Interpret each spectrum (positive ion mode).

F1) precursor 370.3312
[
[214.1799]=100 "C12H24NO2+",
[215.1832]=16,
[370.3311]=17 "C22H44NO3+ precursor"
]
Likely formula C22H43NO3 ([M+H]+, ion C22H44NO3+). Elutes at 291 s.

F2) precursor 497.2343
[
[79.0548]=8 "C6H7+",
[81.0704]=14 "C6H9+",
[87.0445]=8 "C4H7O2+",
[89.0602]=7 "C4H9O2+",
[91.0547]=13 "C7H7+",
[93.0703]=12 "C7H9+",
[95.0859]=16 "C7H11+",
[105.0702]=14 "C8H9+",
[107.0858]=10 "C8H11+",
[109.1014]=7 "C8H13+",
[119.0857]=23 "C9H11+",
[121.1013]=9 "C9H13+",
[131.0856]=5 "C10H11+",
[133.0863]=4,
[133.1011]=20,
[147.1167]=10 "C11H15+",
[175.1480]=29 "C13H19+",
[176.1520]=5,
[257.1507]=6 "C15H22NaO2+",
[276.2314]=4,
[317.1721]=18 "C17H26NaO4+",
[340.2479]=5,
[350.3053]=5,
[377.1921]=30 "C19H30NaO6+",
[378.1959]=8,
[437.2132]=56 "C21H34NaO8+",
[438.2169]=17,
[497.2343]=100 "C23H38NaO10+ precursor"
]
Likely formula C23H38O10 ([M+Na]+, ion C23H38NaO10+). This ion alone may not settle the call. Elutes at 295 s.

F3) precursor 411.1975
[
[79.0548]=8 "C6H7+",
[81.0704]=14 "C6H9+",
[83.0861]=3 "C6H11+",
[84.0449]=6,
[86.0969]=3,
[91.0545]=3 "C7H7+",
[93.0703]=19 "C7H9+",
[95.0859]=9 "C7H11+",
[102.0553]=4,
[105.0701]=3 "C8H9+",
[107.0858]=20 "C8H11+",
[109.1014]=4 "C8H13+",
[114.0664]=18,
[119.0856]=3 "C9H11+",
[121.1013]=11 "C9H13+",
[130.0499]=11,
[131.0855]=3 "C10H11+",
[148.0603]=12,
[149.1324]=36 "C11H17+",
[150.1357]=5,
[173.1323]=3 "C13H17+",
[209.1533]=3 "C13H21O2+",
[231.1355]=5 "C13H20NaO2+",
[291.1564]=21 "C15H24NaO4+",
[292.1598]=5,
[351.1773]=62 "C17H28NaO6+",
[352.1805]=15,
[411.1980]=100 "C19H32NaO8+ precursor"
]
Likely formula C19H32O8 ([M+Na]+, ion C19H32NaO8+). Elutes at 289 s.

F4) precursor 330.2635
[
[79.0547]=48 "C6H7+",
[81.0704]=100 "C6H9+",
[83.0860]=37 "C6H11+",
[91.0546]=24 "C7H7+",
[93.0702]=92 "C7H9+",
[95.0859]=65 "C7H11+",
[97.1015]=28 "C7H13+",
[105.0701]=25 "C8H9+",
[107.0857]=79 "C8H11+",
[108.0890]=20,
[109.1013]=87 "C8H13+",
[119.0856]=31 "C9H11+",
[121.1012]=50 "C9H13+",
[123.1168]=23 "C9H15+",
[125.0960]=29 "C8H13O+",
[133.1010]=28,
[135.1167]=39 "C10H15+",
[139.1115]=39 "C9H15O+",
[147.1166]=25 "C11H15+",
[149.1323]=84 "C11H17+",
[150.1356]=37,
[155.1064]=43 "C9H15O2+",
[161.1322]=24 "C12H17+",
[173.1172]=100 "C9H17O3+",
[195.1376]=33,
[277.2157]=83 "C18H29O2+",
[278.2191]=20,
[295.2260]=31 "C18H31O3+"
]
Likely formula C18H32O4 ([M+NH4]+, ion C18H36NO4+). Elutes at 295 s.

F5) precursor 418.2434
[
[79.0548]=8 "C6H7+",
[81.0704]=19 "C6H9+",
[91.0546]=12 "C7H7+",
[93.0703]=20 "C7H9+",
[95.0859]=14 "C7H11+",
[105.0702]=57 "C8H9+",
[106.0734]=6,
[107.0858]=15 "C8H11+",
[109.1014]=6 "C8H13+",
[119.0856]=36 "C9H11+",
[120.0889]=5,
[121.1012]=22 "C9H13+",
[133.1011]=21,
[135.1167]=6 "C10H15+",
[161.1323]=100 "C12H17+",
[162.1357]=15,
[179.1428]=26 "C12H19O+",
[185.1323]=6 "C14H17+",
[203.1428]=10 "C14H19O+",
[221.1534]=26 "C14H21O2+",
[232.2057]=87 "C16H26N+",
[233.2089]=17,
[239.1640]=8 "C14H23O3+",
[281.1743]=11 "C16H25O4+",
[290.2110]=7 "C18H28NO2+",
[341.1954]=6 "C18H29O6+",
[373.1352]=6,
[391.1452]=10
]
Ion formula C20H36NO8+; adduct and structure open. Elutes at 294 s.

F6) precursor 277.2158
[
[79.0548]=25 "C6H7+",
[81.0704]=54 "C6H9+",
[83.0860]=15 "C6H11+",
[91.0546]=14 "C7H7+",
[93.0703]=47 "C7H9+",
[95.0859]=48 "C7H11+",
[99.0808]=9 "C6H11O+",
[105.0702]=15 "C8H9+",
[107.0858]=36 "C8H11+",
[109.1014]=29 "C8H13+",
[111.0806]=17 "C7H11O+",
[119.0857]=17 "C9H11+",
[121.1013]=32 "C9H13+",
[123.1169]=15 "C9H15+",
[131.0855]=9 "C10H11+",
[133.1012]=20,
[135.1167]=32 "C10H15+",
[137.1324]=9 "C10H17+",
[145.1010]=9 "C11H13+",
[147.1167]=17 "C11H15+",
[149.1324]=23 "C11H17+",
[151.1116]=9 "C10H15O+",
[161.1323]=15 "C12H17+",
[163.1116]=11 "C11H15O+",
[163.1479]=12 "C12H19+",
[259.2055]=12 "C18H27O+",
[261.2209]=16,
[277.2159]=100 "C18H29O2+ precursor"
]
Ion formula C18H29O2+; adduct and structure open. Elutes at 293 s.

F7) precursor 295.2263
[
[79.0548]=34 "C6H7+",
[81.0704]=70 "C6H9+",
[83.0860]=35 "C6H11+",
[91.0546]=23 "C7H7+",
[93.0703]=55 "C7H9+",
[95.0859]=56 "C7H11+",
[97.1015]=38 "C7H13+",
[99.0808]=39 "C6H11O+",
[105.0701]=24 "C8H9+",
[107.0858]=46 "C8H11+",
[109.1014]=39 "C8H13+",
[111.0806]=23 "C7H11O+",
[119.0856]=25 "C9H11+",
[121.1012]=34 "C9H13+",
[125.0961]=37 "C8H13O+",
[133.1011]=36,
[135.1167]=34 "C10H15+",
[147.1167]=26 "C11H15+",
[149.1323]=25 "C11H17+",
[151.1116]=31 "C10H15O+",
[161.1323]=22 "C12H17+",
[163.1116]=16 "C11H15O+",
[165.1272]=17 "C11H17O+",
[189.1120]=20,
[259.2053]=19 "C18H27O+",
[277.2158]=100 "C18H29O2+",
[278.2192]=24,
[295.2262]=45 "C18H31O3+ precursor"
]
Ion formula C18H31O3+; adduct and structure open. Elutes at 295 s.

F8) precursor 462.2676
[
[81.0704]=16 "C6H9+",
[83.0497]=10 "C5H7O+",
[93.0703]=15 "C7H9+",
[95.0495]=23 "C6H7O+",
[95.0859]=16 "C7H11+",
[105.0702]=14 "C8H9+",
[107.0858]=24 "C8H11+",
[110.0715]=9,
[119.0857]=14 "C9H11+",
[121.1013]=14 "C9H13+",
[131.0855]=21 "C10H11+",
[133.1011]=10,
[135.1167]=13 "C10H15+",
[137.0457]=40,
[139.0501]=9,
[145.1010]=18 "C11H13+",
[147.1167]=32 "C11H15+",
[149.0960]=10 "C10H13O+",
[156.0767]=10,
[161.1324]=13 "C12H17+",
[163.1479]=17 "C12H19+",
[167.0562]=74 "C5H11O6+",
[187.1479]=35 "C14H19+",
[205.1585]=100 "C14H21O+",
[206.1619]=19,
[265.1794]=82 "C16H25O3+",
[266.1829]=17,
[325.2005]=24 "C18H29O5+"
]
Likely formula C22H36O9 ([M+NH4]+, ion C22H40NO9+). Elutes at 294 s.

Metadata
Species: Homo sapiens
Mass spectrometer: Q Exactive
Preparation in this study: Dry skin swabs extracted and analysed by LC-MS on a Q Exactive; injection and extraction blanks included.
Run details: time: 14 days since placement; material: skin swab, left hip (dry swab); clinical group: post rupture
Study: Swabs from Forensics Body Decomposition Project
Keywords: Corpse, Swab, Decomposition
Repository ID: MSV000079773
